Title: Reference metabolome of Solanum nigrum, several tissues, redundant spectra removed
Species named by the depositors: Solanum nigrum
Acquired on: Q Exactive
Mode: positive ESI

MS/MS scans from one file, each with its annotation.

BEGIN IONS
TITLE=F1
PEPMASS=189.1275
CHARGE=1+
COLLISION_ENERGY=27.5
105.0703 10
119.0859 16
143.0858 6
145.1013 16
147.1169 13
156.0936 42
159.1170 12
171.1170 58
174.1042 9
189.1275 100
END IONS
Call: Ion formula C13H17O+; adduct and structure open.
Assigned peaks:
- 189.1275 C13H17O+ (precursor)
- 174.1042 C12H14O+•
- 171.1170 C13H15+ loss of H2O
- 159.1170 C12H15+ loss of CH2O
- 156.0936 C12H12+•
- 147.1169 C11H15+ loss of C2H2O
- 145.1013 C11H13+ loss of C2H4O
- 143.0858 C11H11+ loss of C2H6O
- 119.0859 C9H11+ loss of C4H6O
- 105.0703 C8H9+ loss of C5H8O

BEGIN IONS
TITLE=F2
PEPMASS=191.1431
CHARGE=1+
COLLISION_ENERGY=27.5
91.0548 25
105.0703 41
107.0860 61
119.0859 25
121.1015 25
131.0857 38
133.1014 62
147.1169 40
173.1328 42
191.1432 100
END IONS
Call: Ion formula C13H19O+; adduct and structure open.
Assigned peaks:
- 191.1432 C13H19O+ (precursor)
- 173.1328 C13H17+ loss of H2O
- 147.1169 C11H15+ loss of C2H4O
- 133.1014 C10H13+ loss of C3H6O
- 131.0857 C10H11+ loss of C3H8O
- 121.1015 C9H13+ loss of C4H6O
- 119.0859 C9H11+ loss of C4H8O
- 107.0860 C8H11+ loss of C5H8O
- 105.0703 C8H9+ loss of C5H10O
- 91.0548 C7H7+ loss of C6H12O

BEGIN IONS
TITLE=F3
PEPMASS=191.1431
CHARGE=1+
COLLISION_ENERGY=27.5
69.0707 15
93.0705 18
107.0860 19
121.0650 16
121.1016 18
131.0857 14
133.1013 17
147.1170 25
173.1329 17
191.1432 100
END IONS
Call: Ion formula C13H19O+; adduct and structure open.
Possible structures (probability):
- 4-[(E)-but-2-enylidene]-3,5,5-trimethylcyclohex-2-en-1-one, CC=CC=C1C(C)=CC(=O)CC1(C)C as [M+H]+ (0.06)
- 4-Oxo-.beta.-isodamascol, C=C(C)C(O)C1=C(C)C(=O)CCC1(C)C as [M+H-H2O]+ (0.04)
- CC12C=CC(=O)CC1C(C)(C)C(O)CC2 as [M+H-H2O]+ (0.03)
- something else (0.87)
Assigned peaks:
- 191.1432 C13H19O+ (precursor)
- 173.1329 C13H17+ loss of H2O
- 147.1170 C11H15+ loss of C2H4O
- 133.1013 C10H13+ loss of C3H6O
- 131.0857 C10H11+ loss of C3H8O
- 121.1016 C9H13+ loss of C4H6O
- 121.0650 C8H9O+ loss of C5H10
- 107.0860 C8H11+ loss of C5H8O
- 93.0705 C7H9+ loss of C6H10O
- 69.0707 C5H9+ loss of C8H10O

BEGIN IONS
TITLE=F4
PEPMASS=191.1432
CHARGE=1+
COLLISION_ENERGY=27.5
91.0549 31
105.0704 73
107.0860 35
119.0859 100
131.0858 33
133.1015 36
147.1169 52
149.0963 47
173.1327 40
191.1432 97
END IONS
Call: Ion formula C13H19O+; adduct and structure open.
Assigned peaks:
- 191.1432 C13H19O+ (precursor)
- 173.1327 C13H17+ loss of H2O
- 149.0963 C10H13O+ loss of C3H6
- 147.1169 C11H15+ loss of C2H4O
- 133.1015 C10H13+ loss of C3H6O
- 131.0858 C10H11+ loss of C3H8O
- 119.0859 C9H11+ loss of C4H8O
- 107.0860 C8H11+ loss of C5H8O
- 105.0704 C8H9+ loss of C5H10O
- 91.0549 C7H7+ loss of C6H12O

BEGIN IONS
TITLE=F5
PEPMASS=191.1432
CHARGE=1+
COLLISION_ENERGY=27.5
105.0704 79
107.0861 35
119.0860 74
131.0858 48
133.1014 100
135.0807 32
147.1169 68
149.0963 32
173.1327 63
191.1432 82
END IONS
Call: Ion formula C13H19O+; adduct and structure open.
Assigned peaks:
- 191.1432 C13H19O+ (precursor)
- 173.1327 C13H17+ loss of H2O
- 149.0963 C10H13O+ loss of C3H6
- 147.1169 C11H15+ loss of C2H4O
- 135.0807 C9H11O+ loss of C4H8
- 133.1014 C10H13+ loss of C3H6O
- 131.0858 C10H11+ loss of C3H8O
- 119.0860 C9H11+ loss of C4H8O
- 107.0861 C8H11+ loss of C5H8O
- 105.0704 C8H9+ loss of C5H10O

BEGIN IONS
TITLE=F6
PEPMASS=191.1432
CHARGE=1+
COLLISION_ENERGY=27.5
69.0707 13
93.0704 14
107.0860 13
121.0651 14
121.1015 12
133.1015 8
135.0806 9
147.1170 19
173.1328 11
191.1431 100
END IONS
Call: Ion formula C13H19O+; adduct and structure open.
Possible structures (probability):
- 4-[(E)-but-2-enylidene]-3,5,5-trimethylcyclohex-2-en-1-one, CC=CC=C1C(C)=CC(=O)CC1(C)C as [M+H]+ (0.06)
- 4-Oxo-.beta.-isodamascol, C=C(C)C(O)C1=C(C)C(=O)CCC1(C)C as [M+H-H2O]+ (0.04)
- CC12C=CC(=O)CC1C(C)(C)C(O)CC2 as [M+H-H2O]+ (0.03)
- something else (0.87)
Assigned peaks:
- 191.1431 C13H19O+ (precursor)
- 173.1328 C13H17+ loss of H2O
- 147.1170 C11H15+ loss of C2H4O
- 135.0806 C9H11O+ loss of C4H8
- 133.1015 C10H13+ loss of C3H6O
- 121.1015 C9H13+ loss of C4H6O
- 121.0651 C8H9O+ loss of C5H10
- 107.0860 C8H11+ loss of C5H8O
- 93.0704 C7H9+ loss of C6H10O
- 69.0707 C5H9+ loss of C8H10O

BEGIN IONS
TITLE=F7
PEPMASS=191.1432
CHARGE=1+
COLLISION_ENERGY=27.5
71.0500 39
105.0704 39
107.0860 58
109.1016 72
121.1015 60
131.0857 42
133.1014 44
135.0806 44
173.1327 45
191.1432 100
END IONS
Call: Ion formula C13H19O+; adduct and structure open.
Possible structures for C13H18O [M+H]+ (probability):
- 4-(2,6,6-trimethylcyclohex-2-en-1-ylidene)but-3-en-2-one, CC(=O)C=C=C1C(C)=CCCC1(C)C (0.25)
- 4-(6,6-dimethyl-2-bicyclo[3.1.1]hept-2-enyl)but-3-en-2-one, CC(=O)C=CC1=CCC2CC1C2(C)C (0.07)
- 6,10-dimethylundeca-3,5,7,9-tetraen-2-one, CC(=O)C=CC=C(C)C=CC=C(C)C (0.04)
- CC(=O)C=CC1=C(C)CC2C1C2(C)C (0.04)
- something else (0.60)
Assigned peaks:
- 191.1432 C13H19O+ (precursor)
- 173.1327 C13H17+ loss of H2O
- 135.0806 C9H11O+ loss of C4H8
- 133.1014 C10H13+ loss of C3H6O
- 131.0857 C10H11+ loss of C3H8O
- 121.1015 C9H13+ loss of C4H6O
- 109.1016 C8H13+ loss of C5H6O
- 107.0860 C8H11+ loss of C5H8O
- 105.0704 C8H9+ loss of C5H10O
- 71.0500 C4H7O+ loss of C9H12

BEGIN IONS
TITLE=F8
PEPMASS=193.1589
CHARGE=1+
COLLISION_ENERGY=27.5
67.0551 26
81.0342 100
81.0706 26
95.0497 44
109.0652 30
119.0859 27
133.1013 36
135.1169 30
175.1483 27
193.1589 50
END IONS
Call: Ion formula C13H21O+; adduct and structure open.
Possible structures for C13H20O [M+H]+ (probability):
- 2,4,7-Tridecatrienal, CCCCCC=CCC=CC=CC=O (0.07)
- C=CCCCCCCCc1ccco1 (in silico) (0.07)
- something else (0.86)
Assigned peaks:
- 193.1589 C13H21O+ (precursor)
- 175.1483 C13H19+ loss of H2O
- 135.1169 C10H15+ loss of C3H6O
- 133.1013 C10H13+ loss of C3H8O
- 119.0859 C9H11+ loss of C4H10O
- 109.0652 C7H9O+ loss of C6H12
- 95.0497 C6H7O+ loss of C7H14
- 81.0706 C6H9+ loss of C7H12O
- 81.0342 C5H5O+ loss of C8H16
- 67.0551 C5H7+ loss of C8H14O

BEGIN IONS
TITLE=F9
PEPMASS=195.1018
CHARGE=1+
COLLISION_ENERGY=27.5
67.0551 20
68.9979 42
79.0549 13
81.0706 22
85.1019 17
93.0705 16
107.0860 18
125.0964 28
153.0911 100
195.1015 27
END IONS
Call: Ion formula C11H15O3+; adduct and structure open.
Assigned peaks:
- 195.1015 C11H15O3+ (precursor)
- 153.0911 C9H13O2+ loss of C2H2O
- 125.0964 C8H13O+ loss of C3H2O2
- 107.0860 C8H11+ loss of C3H4O3
- 93.0705 C7H9+ loss of C4H6O3
- 81.0706 C6H9+ loss of C5H6O3
- 79.0549 C6H7+ loss of C5H8O3
- 68.9979 C3HO2+ loss of C8H14O
- 67.0551 C5H7+ loss of C6H8O3

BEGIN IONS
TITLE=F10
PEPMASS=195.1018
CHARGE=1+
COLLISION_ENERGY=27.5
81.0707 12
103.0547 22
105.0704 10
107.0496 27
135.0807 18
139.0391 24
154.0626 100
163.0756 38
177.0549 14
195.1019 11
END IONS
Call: C11H15O3+; most likely C11H14O3 as [M+H]+. No structure assigned.
Possible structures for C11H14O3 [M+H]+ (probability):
- Methoxyeugenol, C=CCc1cc(OC)c(O)c(OC)c1 (0.49)
- something else (0.51)
Assigned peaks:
- 195.1019 C11H15O3+ (precursor)
- 163.0756 C10H11O2+ loss of CH4O
- 154.0626 C8H10O3+•
- 139.0391 C7H7O3+ loss of C4H8
- 135.0807 C9H11O+ loss of C2H4O2
- 107.0496 C7H7O+ loss of C4H8O2
- 105.0704 C8H9+ loss of C3H6O3
- 103.0547 C8H7+ loss of C3H8O3
- 81.0707 C6H9+ loss of C5H6O3

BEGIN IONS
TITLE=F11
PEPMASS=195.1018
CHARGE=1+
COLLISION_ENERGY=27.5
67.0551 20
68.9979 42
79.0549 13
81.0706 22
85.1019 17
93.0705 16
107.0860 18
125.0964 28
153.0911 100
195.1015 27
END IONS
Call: Ion formula C11H15O3+; adduct and structure open.
Assigned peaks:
- 195.1015 C11H15O3+ (precursor)
- 153.0911 C9H13O2+ loss of C2H2O
- 125.0964 C8H13O+ loss of C3H2O2
- 107.0860 C8H11+ loss of C3H4O3
- 93.0705 C7H9+ loss of C4H6O3
- 81.0706 C6H9+ loss of C5H6O3
- 79.0549 C6H7+ loss of C5H8O3
- 68.9979 C3HO2+ loss of C8H14O
- 67.0551 C5H7+ loss of C6H8O3

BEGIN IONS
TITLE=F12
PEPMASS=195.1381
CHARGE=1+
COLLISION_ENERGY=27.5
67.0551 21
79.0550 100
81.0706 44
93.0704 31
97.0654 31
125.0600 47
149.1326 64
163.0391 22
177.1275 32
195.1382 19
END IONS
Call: Ion formula C12H19O2+; adduct and structure open.
Assigned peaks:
- 195.1382 C12H19O2+ (precursor)
- 177.1275 C12H17O+ loss of H2O
- 149.1326 C11H17+ loss of CH2O2
- 125.0600 C7H9O2+ loss of C5H10
- 97.0654 C6H9O+ loss of C6H10O
- 93.0704 C7H9+ loss of C5H10O2
- 81.0706 C6H9+ loss of C6H10O2
- 79.0550 C6H7+ loss of C6H12O2
- 67.0551 C5H7+ loss of C7H12O2

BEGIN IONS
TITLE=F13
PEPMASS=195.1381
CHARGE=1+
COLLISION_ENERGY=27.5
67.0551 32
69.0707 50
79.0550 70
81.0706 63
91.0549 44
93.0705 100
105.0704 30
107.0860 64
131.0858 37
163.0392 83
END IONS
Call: Ion formula C12H19O2+; adduct and structure open.
Assigned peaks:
- 131.0858 C10H11+ loss of C2H8O2
- 107.0860 C8H11+ loss of C4H8O2
- 105.0704 C8H9+ loss of C4H10O2
- 93.0705 C7H9+ loss of C5H10O2
- 91.0549 C7H7+ loss of C5H12O2
- 81.0706 C6H9+ loss of C6H10O2
- 79.0550 C6H7+ loss of C6H12O2
- 69.0707 C5H9+ loss of C7H10O2
- 67.0551 C5H7+ loss of C7H12O2

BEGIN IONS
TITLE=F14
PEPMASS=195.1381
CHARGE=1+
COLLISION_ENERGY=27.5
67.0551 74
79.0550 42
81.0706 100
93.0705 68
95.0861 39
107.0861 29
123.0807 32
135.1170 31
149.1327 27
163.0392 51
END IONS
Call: Ion formula C12H19O2+; adduct and structure open.
Assigned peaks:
- 149.1327 C11H17+ loss of CH2O2
- 135.1170 C10H15+ loss of C2H4O2
- 123.0807 C8H11O+ loss of C4H8O
- 107.0861 C8H11+ loss of C4H8O2
- 95.0861 C7H11+ loss of C5H8O2
- 93.0705 C7H9+ loss of C5H10O2
- 81.0706 C6H9+ loss of C6H10O2
- 79.0550 C6H7+ loss of C6H12O2
- 67.0551 C5H7+ loss of C7H12O2

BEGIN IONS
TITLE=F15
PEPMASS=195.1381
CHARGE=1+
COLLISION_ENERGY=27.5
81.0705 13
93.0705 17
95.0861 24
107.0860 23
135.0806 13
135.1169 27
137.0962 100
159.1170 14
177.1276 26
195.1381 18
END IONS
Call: Ion formula C12H19O2+; adduct and structure open.
Assigned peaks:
- 195.1381 C12H19O2+ (precursor)
- 177.1276 C12H17O+ loss of H2O
- 159.1170 C12H15+ loss of 2 H2O
- 137.0962 C9H13O+ loss of C3H6O
- 135.1169 C10H15+ loss of C2H4O2
- 135.0806 C9H11O+ loss of C3H8O
- 107.0860 C8H11+ loss of C4H8O2
- 95.0861 C7H11+ loss of C5H8O2
- 93.0705 C7H9+ loss of C5H10O2
- 81.0705 C6H9+ loss of C6H10O2

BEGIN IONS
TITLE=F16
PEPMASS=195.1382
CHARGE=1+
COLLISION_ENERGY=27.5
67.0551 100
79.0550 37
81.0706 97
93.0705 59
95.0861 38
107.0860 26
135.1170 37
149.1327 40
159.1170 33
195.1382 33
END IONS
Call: Ion formula C12H19O2+; adduct and structure open.
Assigned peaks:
- 195.1382 C12H19O2+ (precursor)
- 159.1170 C12H15+ loss of 2 H2O
- 149.1327 C11H17+ loss of CH2O2
- 135.1170 C10H15+ loss of C2H4O2
- 107.0860 C8H11+ loss of C4H8O2
- 95.0861 C7H11+ loss of C5H8O2
- 93.0705 C7H9+ loss of C5H10O2
- 81.0706 C6H9+ loss of C6H10O2
- 79.0550 C6H7+ loss of C6H12O2
- 67.0551 C5H7+ loss of C7H12O2

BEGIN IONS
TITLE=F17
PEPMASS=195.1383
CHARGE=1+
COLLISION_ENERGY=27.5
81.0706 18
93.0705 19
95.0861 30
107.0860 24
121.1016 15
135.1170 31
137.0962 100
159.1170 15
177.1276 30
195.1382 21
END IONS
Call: Ion formula C12H19O2+; adduct and structure open.
Assigned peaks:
- 195.1382 C12H19O2+ (precursor)
- 177.1276 C12H17O+ loss of H2O
- 159.1170 C12H15+ loss of 2 H2O
- 137.0962 C9H13O+ loss of C3H6O
- 135.1170 C10H15+ loss of C2H4O2
- 121.1016 C9H13+ loss of C3H6O2
- 107.0860 C8H11+ loss of C4H8O2
- 95.0861 C7H11+ loss of C5H8O2
- 93.0705 C7H9+ loss of C5H10O2
- 81.0706 C6H9+ loss of C6H10O2

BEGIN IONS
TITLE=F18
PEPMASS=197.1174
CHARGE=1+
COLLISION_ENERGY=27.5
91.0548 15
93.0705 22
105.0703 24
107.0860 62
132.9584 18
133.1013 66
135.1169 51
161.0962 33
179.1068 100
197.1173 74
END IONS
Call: [M+H]+, C11H16O3, CC12CC(O)CC(C)(C)C1=CC(=O)O2, Loliolide [level 2]. Compound class: Organoheterocyclic compounds / Benzofurans.
Assigned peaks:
- 197.1173 C11H17O3+ (precursor)
- 179.1068 C11H15O2+ loss of H2O
- 161.0962 C11H13O+ loss of 2 H2O
- 135.1169 C10H15+ loss of CH2O3
- 133.1013 C10H13+ loss of CH2O2 + H2O
- 107.0860 C8H11+ loss of C3H6O3
- 105.0703 C8H9+ loss of C3H8O3
- 93.0705 C7H9+ loss of C4H8O3
- 91.0548 C7H7+ loss of C4H10O3

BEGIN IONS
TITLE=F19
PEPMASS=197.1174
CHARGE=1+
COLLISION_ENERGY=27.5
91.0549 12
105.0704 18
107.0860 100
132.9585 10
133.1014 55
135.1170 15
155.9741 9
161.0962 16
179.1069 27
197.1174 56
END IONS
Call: C11H16O3, [M+H]+: Loliolide or an isomer (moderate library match). CC1(C)CC(O)CC2(C)OC(=O)C=C12. Belongs to Benzofurans.
Assigned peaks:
- 197.1174 C11H17O3+ (precursor)
- 179.1069 C11H15O2+ loss of H2O
- 161.0962 C11H13O+ loss of 2 H2O
- 135.1170 C10H15+ loss of CH2O3
- 133.1014 C10H13+ loss of CH2O2 + H2O
- 107.0860 C8H11+ loss of C3H6O3
- 105.0704 C8H9+ loss of C3H8O3
- 91.0549 C7H7+ loss of C4H10O3

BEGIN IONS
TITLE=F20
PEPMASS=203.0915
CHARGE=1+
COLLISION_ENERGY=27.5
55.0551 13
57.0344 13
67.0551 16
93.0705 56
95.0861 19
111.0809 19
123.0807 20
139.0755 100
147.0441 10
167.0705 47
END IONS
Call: Ion formula C9H15O5+; adduct and structure open.
Assigned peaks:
- 167.0705 C9H11O3+ loss of 2 H2O
- 139.0755 C8H11O2+ loss of CH2O2 + H2O
- 123.0807 C8H11O+ loss of CH4O4
- 111.0809 C7H11O+ loss of C2H4O4
- 95.0861 C7H11+ loss of C2H4O5
- 93.0705 C7H9+ loss of C2H6O5
- 67.0551 C5H7+ loss of C4H8O5
- 57.0344 C3H5O+ loss of C6H10O4
- 55.0551 C4H7+ loss of C5H8O5

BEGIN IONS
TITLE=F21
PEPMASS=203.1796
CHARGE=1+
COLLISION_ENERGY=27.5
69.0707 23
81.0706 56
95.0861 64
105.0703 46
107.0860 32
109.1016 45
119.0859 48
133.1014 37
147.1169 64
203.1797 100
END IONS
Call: Ion formula C15H23+; adduct and structure open.
Assigned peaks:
- 203.1797 C15H23+ (precursor)
- 147.1169 C11H15+ loss of C4H8
- 133.1014 C10H13+ loss of C5H10
- 119.0859 C9H11+ loss of C6H12
- 109.1016 C8H13+ loss of C7H10
- 107.0860 C8H11+ loss of C7H12
- 105.0703 C8H9+ loss of C7H14
- 95.0861 C7H11+ loss of C8H12
- 81.0706 C6H9+ loss of C9H14
- 69.0707 C5H9+ loss of C10H14

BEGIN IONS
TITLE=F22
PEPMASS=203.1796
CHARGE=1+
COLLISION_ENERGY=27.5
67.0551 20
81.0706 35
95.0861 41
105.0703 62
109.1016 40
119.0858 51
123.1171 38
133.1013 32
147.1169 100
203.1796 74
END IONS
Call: Ion formula C15H23+; adduct and structure open.
Assigned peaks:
- 203.1796 C15H23+ (precursor)
- 147.1169 C11H15+ loss of C4H8
- 133.1013 C10H13+ loss of C5H10
- 123.1171 C9H15+ loss of C6H8
- 119.0858 C9H11+ loss of C6H12
- 109.1016 C8H13+ loss of C7H10
- 105.0703 C8H9+ loss of C7H14
- 95.0861 C7H11+ loss of C8H12
- 81.0706 C6H9+ loss of C9H14
- 67.0551 C5H7+ loss of C10H16

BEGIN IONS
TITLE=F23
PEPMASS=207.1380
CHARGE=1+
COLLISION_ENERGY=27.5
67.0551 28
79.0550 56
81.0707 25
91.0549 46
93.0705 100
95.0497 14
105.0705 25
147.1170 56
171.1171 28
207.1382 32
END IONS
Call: Ion formula C13H19O2+; adduct and structure open.
Assigned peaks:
- 207.1382 C13H19O2+ (precursor)
- 171.1171 C13H15+ loss of 2 H2O
- 147.1170 C11H15+ loss of C2H4O2
- 105.0705 C8H9+ loss of C5H10O2
- 95.0497 C6H7O+ loss of C7H12O
- 93.0705 C7H9+ loss of C6H10O2
- 91.0549 C7H7+ loss of C6H12O2
- 81.0707 C6H9+ loss of C7H10O2
- 79.0550 C6H7+ loss of C7H12O2
- 67.0551 C5H7+ loss of C8H12O2

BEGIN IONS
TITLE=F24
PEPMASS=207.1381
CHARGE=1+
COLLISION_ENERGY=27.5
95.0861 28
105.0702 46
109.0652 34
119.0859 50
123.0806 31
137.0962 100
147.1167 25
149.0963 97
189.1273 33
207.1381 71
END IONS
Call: Ion formula C13H19O2+; adduct and structure open.
Assigned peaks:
- 207.1381 C13H19O2+ (precursor)
- 189.1273 C13H17O+ loss of H2O
- 149.0963 C10H13O+ loss of C3H6O
- 147.1167 C11H15+ loss of C2H4O2
- 137.0962 C9H13O+ loss of C4H6O
- 123.0806 C8H11O+ loss of C5H8O
- 119.0859 C9H11+ loss of C4H8O2
- 109.0652 C7H9O+ loss of C6H10O
- 105.0702 C8H9+ loss of C5H10O2
- 95.0861 C7H11+ loss of C6H8O2

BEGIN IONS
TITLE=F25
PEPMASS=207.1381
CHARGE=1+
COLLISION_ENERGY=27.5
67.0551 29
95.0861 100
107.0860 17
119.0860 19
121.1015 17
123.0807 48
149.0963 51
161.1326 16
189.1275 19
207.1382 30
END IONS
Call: Ion formula C13H19O2+; adduct and structure open.
Possible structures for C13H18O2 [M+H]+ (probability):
- 4-Oxo-b-ionone, CC(=O)C=CC1=C(C)C(=O)CCC1(C)C (0.08)
- 3,5,5-trimethyl-4-[(E)-3-oxobut-1-enyl]cyclohex-2-en-1-one, CC(=O)C=CC1C(C)=CC(=O)CC1(C)C (0.05)
- something else (0.87)
Assigned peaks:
- 207.1382 C13H19O2+ (precursor)
- 189.1275 C13H17O+ loss of H2O
- 161.1326 C12H17+ loss of CH2O2
- 149.0963 C10H13O+ loss of C3H6O
- 123.0807 C8H11O+ loss of C5H8O
- 121.1015 C9H13+ loss of C4H6O2
- 119.0860 C9H11+ loss of C4H8O2
- 107.0860 C8H11+ loss of C5H8O2
- 95.0861 C7H11+ loss of C6H8O2
- 67.0551 C5H7+ loss of C8H12O2

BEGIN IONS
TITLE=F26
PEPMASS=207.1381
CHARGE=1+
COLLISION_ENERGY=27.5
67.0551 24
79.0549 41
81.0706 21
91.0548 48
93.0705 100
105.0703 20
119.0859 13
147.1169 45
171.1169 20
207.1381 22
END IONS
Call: Ion formula C13H19O2+; adduct and structure open.
Assigned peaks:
- 207.1381 C13H19O2+ (precursor)
- 171.1169 C13H15+ loss of 2 H2O
- 147.1169 C11H15+ loss of C2H4O2
- 119.0859 C9H11+ loss of C4H8O2
- 105.0703 C8H9+ loss of C5H10O2
- 93.0705 C7H9+ loss of C6H10O2
- 91.0548 C7H7+ loss of C6H12O2
- 81.0706 C6H9+ loss of C7H10O2
- 79.0549 C6H7+ loss of C7H12O2
- 67.0551 C5H7+ loss of C8H12O2

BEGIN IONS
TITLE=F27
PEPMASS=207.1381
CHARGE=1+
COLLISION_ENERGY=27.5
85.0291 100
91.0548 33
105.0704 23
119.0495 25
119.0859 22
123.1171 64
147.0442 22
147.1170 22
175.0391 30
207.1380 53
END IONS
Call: Ion formula C13H19O2+; adduct and structure open.
Assigned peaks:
- 207.1380 C13H19O2+ (precursor)
- 147.1170 C11H15+ loss of C2H4O2
- 123.1171 C9H15+ loss of C4H4O2
- 119.0859 C9H11+ loss of C4H8O2
- 119.0495 C8H7O+ loss of C5H12O
- 105.0704 C8H9+ loss of C5H10O2
- 91.0548 C7H7+ loss of C6H12O2
- 85.0291 C4H5O2+ loss of C9H14

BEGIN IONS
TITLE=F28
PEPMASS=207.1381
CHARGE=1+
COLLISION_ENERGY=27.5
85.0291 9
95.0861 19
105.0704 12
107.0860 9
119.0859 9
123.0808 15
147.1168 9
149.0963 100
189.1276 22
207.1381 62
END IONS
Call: Ion formula C13H19O2+; adduct and structure open.
Possible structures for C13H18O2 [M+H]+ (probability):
- 4-Oxo-b-ionone, CC(=O)C=CC1=C(C)C(=O)CCC1(C)C (0.08)
- 3,5,5-trimethyl-4-[(E)-3-oxobut-1-enyl]cyclohex-2-en-1-one, CC(=O)C=CC1C(C)=CC(=O)CC1(C)C (0.05)
- something else (0.87)
Assigned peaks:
- 207.1381 C13H19O2+ (precursor)
- 189.1276 C13H17O+ loss of H2O
- 149.0963 C10H13O+ loss of C3H6O
- 147.1168 C11H15+ loss of C2H4O2
- 123.0808 C8H11O+ loss of C5H8O
- 119.0859 C9H11+ loss of C4H8O2
- 107.0860 C8H11+ loss of C5H8O2
- 105.0704 C8H9+ loss of C5H10O2
- 95.0861 C7H11+ loss of C6H8O2
- 85.0291 C4H5O2+ loss of C9H14

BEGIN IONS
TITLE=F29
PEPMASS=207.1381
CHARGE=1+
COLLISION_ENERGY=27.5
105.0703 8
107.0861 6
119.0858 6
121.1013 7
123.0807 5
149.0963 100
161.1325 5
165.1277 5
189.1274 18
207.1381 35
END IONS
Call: Ion formula C13H19O2+; adduct and structure open.
Assigned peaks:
- 207.1381 C13H19O2+ (precursor)
- 189.1274 C13H17O+ loss of H2O
- 165.1277 C11H17O+ loss of C2H2O
- 161.1325 C12H17+ loss of CH2O2
- 149.0963 C10H13O+ loss of C3H6O
- 123.0807 C8H11O+ loss of C5H8O
- 121.1013 C9H13+ loss of C4H6O2
- 119.0858 C9H11+ loss of C4H8O2
- 107.0861 C8H11+ loss of C5H8O2
- 105.0703 C8H9+ loss of C5H10O2

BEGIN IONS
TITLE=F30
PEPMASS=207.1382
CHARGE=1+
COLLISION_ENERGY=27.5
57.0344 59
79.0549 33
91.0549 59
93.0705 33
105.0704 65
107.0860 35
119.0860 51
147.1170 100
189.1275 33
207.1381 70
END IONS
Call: Ion formula C13H19O2+; adduct and structure open.
Assigned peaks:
- 207.1381 C13H19O2+ (precursor)
- 189.1275 C13H17O+ loss of H2O
- 147.1170 C11H15+ loss of C2H4O2
- 119.0860 C9H11+ loss of C4H8O2
- 107.0860 C8H11+ loss of C5H8O2
- 105.0704 C8H9+ loss of C5H10O2
- 93.0705 C7H9+ loss of C6H10O2
- 91.0549 C7H7+ loss of C6H12O2
- 79.0549 C6H7+ loss of C7H12O2
- 57.0344 C3H5O+ loss of C10H14O

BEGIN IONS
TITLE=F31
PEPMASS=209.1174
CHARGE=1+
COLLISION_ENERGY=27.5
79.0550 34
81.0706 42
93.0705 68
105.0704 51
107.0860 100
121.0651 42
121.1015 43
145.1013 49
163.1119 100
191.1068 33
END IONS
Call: Ion formula C12H17O3+; adduct and structure open.
Assigned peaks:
- 191.1068 C12H15O2+ loss of H2O
- 163.1119 C11H15O+ loss of CH2O2
- 145.1013 C11H13+ loss of CH2O2 + H2O
- 121.1015 C9H13+ loss of C3H4O3
- 121.0651 C8H9O+ loss of C4H8O2
- 107.0860 C8H11+ loss of C4H6O3
- 105.0704 C8H9+ loss of C4H8O3
- 93.0705 C7H9+ loss of C5H8O3
- 81.0706 C6H9+ loss of C6H8O3
- 79.0550 C6H7+ loss of C6H10O3

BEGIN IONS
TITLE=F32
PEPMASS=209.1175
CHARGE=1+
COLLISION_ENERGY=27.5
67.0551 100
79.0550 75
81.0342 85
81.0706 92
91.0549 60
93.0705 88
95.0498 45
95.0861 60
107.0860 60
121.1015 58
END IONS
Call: Ion formula C12H17O3+; adduct and structure open.
Assigned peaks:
- 121.1015 C9H13+ loss of C3H4O3
- 107.0860 C8H11+ loss of C4H6O3
- 95.0861 C7H11+ loss of C5H6O3
- 95.0498 C6H7O+ loss of C6H10O2
- 93.0705 C7H9+ loss of C5H8O3
- 91.0549 C7H7+ loss of C5H10O3
- 81.0706 C6H9+ loss of C6H8O3
- 81.0342 C5H5O+ loss of C7H12O2
- 79.0550 C6H7+ loss of C6H10O3
- 67.0551 C5H7+ loss of C7H10O3

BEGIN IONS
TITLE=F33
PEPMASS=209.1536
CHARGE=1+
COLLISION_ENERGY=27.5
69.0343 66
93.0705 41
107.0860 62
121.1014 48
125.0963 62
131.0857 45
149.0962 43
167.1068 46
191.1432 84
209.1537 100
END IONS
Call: Ion formula C13H21O2+; adduct and structure open.
Possible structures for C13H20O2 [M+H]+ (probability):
- CC(=O)C=CC12OC1(C)CCCC2(C)C (0.19)
- Theaspirone, CC1=CC(=O)CC(C)(C)C12CCC(C)O2 (0.03)
- something else (0.78)
Assigned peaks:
- 209.1537 C13H21O2+ (precursor)
- 191.1432 C13H19O+ loss of H2O
- 167.1068 C10H15O2+ loss of C3H6
- 149.0962 C10H13O+ loss of C3H8O
- 131.0857 C10H11+ loss of C3H10O2
- 125.0963 C8H13O+ loss of C5H8O
- 121.1014 C9H13+ loss of C4H8O2
- 107.0860 C8H11+ loss of C5H10O2
- 93.0705 C7H9+ loss of C6H12O2
- 69.0343 C4H5O+ loss of C9H16O

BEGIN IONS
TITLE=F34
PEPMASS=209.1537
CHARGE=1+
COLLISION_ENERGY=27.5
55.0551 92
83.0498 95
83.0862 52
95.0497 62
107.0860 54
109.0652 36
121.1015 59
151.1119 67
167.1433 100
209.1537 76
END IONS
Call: Ion formula C13H21O2+; adduct and structure open.
Assigned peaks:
- 209.1537 C13H21O2+ (precursor)
- 167.1433 C11H19O+ loss of C2H2O
- 151.1119 C10H15O+ loss of C3H6O
- 121.1015 C9H13+ loss of C4H8O2
- 109.0652 C7H9O+ loss of C6H12O
- 107.0860 C8H11+ loss of C5H10O2
- 95.0497 C6H7O+ loss of C7H14O
- 83.0862 C6H11+ loss of C7H10O2
- 83.0498 C5H7O+ loss of C8H14O
- 55.0551 C4H7+ loss of C9H14O2

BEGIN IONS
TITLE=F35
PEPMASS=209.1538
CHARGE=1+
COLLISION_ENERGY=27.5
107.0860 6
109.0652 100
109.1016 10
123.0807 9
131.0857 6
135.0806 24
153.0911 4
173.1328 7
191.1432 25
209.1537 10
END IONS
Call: C13H21O2+; most likely C13H20O2 as [M+H]+. No structure assigned.
Assigned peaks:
- 209.1537 C13H21O2+ (precursor)
- 191.1432 C13H19O+ loss of H2O
- 173.1328 C13H17+ loss of 2 H2O
- 153.0911 C9H13O2+ loss of C4H8
- 135.0806 C9H11O+ loss of C4H10O
- 131.0857 C10H11+ loss of C3H10O2
- 123.0807 C8H11O+ loss of C5H10O
- 109.1016 C8H13+ loss of C5H8O2
- 109.0652 C7H9O+ loss of C6H12O
- 107.0860 C8H11+ loss of C5H10O2

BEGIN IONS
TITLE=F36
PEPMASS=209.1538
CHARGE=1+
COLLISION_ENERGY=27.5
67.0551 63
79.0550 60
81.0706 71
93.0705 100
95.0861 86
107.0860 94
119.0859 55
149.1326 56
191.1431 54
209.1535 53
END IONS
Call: Ion formula C13H21O2+; adduct and structure open.
Assigned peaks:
- 209.1535 C13H21O2+ (precursor)
- 191.1431 C13H19O+ loss of H2O
- 149.1326 C11H17+ loss of C2H4O2
- 119.0859 C9H11+ loss of C4H10O2
- 107.0860 C8H11+ loss of C5H10O2
- 95.0861 C7H11+ loss of C6H10O2
- 93.0705 C7H9+ loss of C6H12O2
- 81.0706 C6H9+ loss of C7H12O2
- 79.0550 C6H7+ loss of C7H14O2
- 67.0551 C5H7+ loss of C8H14O2

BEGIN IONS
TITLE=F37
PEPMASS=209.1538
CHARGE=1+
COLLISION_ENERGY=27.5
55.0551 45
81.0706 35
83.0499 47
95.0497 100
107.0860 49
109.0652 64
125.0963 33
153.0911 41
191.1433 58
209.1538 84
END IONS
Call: Ion formula C13H21O2+; adduct and structure open.
Assigned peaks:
- 209.1538 C13H21O2+ (precursor)
- 191.1433 C13H19O+ loss of H2O
- 153.0911 C9H13O2+ loss of C4H8
- 125.0963 C8H13O+ loss of C5H8O
- 109.0652 C7H9O+ loss of C6H12O
- 107.0860 C8H11+ loss of C5H10O2
- 95.0497 C6H7O+ loss of C7H14O
- 83.0499 C5H7O+ loss of C8H14O
- 81.0706 C6H9+ loss of C7H12O2
- 55.0551 C4H7+ loss of C9H14O2

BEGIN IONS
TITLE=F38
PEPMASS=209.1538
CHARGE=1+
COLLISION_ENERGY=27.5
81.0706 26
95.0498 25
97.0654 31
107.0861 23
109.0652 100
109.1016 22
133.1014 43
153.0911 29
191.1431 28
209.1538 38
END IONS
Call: Ion formula C13H21O2+; adduct and structure open.
Assigned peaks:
- 209.1538 C13H21O2+ (precursor)
- 191.1431 C13H19O+ loss of H2O
- 153.0911 C9H13O2+ loss of C4H8
- 133.1014 C10H13+ loss of C3H8O2
- 109.1016 C8H13+ loss of C5H8O2
- 109.0652 C7H9O+ loss of C6H12O
- 107.0861 C8H11+ loss of C5H10O2
- 97.0654 C6H9O+ loss of C7H12O
- 95.0498 C6H7O+ loss of C7H14O
- 81.0706 C6H9+ loss of C7H12O2
